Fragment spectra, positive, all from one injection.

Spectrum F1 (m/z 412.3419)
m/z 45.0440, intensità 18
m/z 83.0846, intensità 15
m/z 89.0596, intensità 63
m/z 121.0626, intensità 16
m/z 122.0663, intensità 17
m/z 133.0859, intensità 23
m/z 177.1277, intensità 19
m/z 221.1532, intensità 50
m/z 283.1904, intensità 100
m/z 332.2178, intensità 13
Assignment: Ion C24H46NO4+, likely [M+NH4]+ of C24H42O4; structure open. Eluted at 1.3 min.
Peak assignments: m/z 83.0846 C6H11+; m/z 177.1277 C12H17O+; m/z 221.1532 C14H21O2+; m/z 283.1904 C16H27O4+

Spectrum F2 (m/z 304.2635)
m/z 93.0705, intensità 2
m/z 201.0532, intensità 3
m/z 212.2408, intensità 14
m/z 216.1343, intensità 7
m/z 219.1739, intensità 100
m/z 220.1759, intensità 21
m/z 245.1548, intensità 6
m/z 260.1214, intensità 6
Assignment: Ion formula C20H34NO+; adduct and structure open. Eluted at 1.5 min.
Peak assignments: m/z 219.1739 C15H23O+ loss of C5H11N

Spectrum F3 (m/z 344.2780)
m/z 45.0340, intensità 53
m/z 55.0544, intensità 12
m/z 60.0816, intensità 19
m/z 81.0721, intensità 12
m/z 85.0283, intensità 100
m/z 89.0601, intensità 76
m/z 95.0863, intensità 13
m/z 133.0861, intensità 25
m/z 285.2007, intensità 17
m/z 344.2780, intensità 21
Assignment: Ion formula C19H38NO4+; adduct and structure open. Likely class: Fatty Acyls. Eluted at 2.0 min.
Peak assignments: m/z 45.0340 C2H5O+; m/z 55.0544 C4H7+; m/z 60.0816 C3H10N+; m/z 85.0283 C4H5O2+; m/z 95.0863 C7H11+; m/z 344.2780 C19H38NO4+ precursor

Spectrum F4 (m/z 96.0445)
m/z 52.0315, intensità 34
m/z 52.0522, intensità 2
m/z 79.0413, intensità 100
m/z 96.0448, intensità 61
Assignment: Ion C5H6NO+, likely [M+H]+ of C5H5NO; structure open. Eluted at 2.1 min.
Peak assignments: m/z 79.0413 C5H5N+•; m/z 96.0448 C5H6NO+ precursor
Ranked candidates for C5H5NO [M+H]+: Pyridine-N-oxide, [O-][n+]1ccccc1, p=0.28; other, p=0.72

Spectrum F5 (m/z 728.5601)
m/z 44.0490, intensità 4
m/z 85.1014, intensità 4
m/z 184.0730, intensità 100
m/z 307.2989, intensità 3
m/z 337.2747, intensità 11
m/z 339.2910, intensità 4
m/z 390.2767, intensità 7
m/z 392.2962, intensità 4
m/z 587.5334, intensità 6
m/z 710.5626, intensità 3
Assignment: Ion formula C41H79NO7P+; adduct and structure open. Likely class: Glycerophospholipids. Eluted at 3.3 min.
Peak assignments: m/z 85.1014 C6H13+; m/z 337.2747 C21H37O3+; m/z 392.2962 C27H38NO+

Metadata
Source: Homo sapiens
MS platform: 6545 Q-TOF LC/MS
Study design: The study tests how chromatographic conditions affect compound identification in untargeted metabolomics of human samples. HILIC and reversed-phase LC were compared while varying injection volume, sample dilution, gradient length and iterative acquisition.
Dose: 10 uL injection
Dataset: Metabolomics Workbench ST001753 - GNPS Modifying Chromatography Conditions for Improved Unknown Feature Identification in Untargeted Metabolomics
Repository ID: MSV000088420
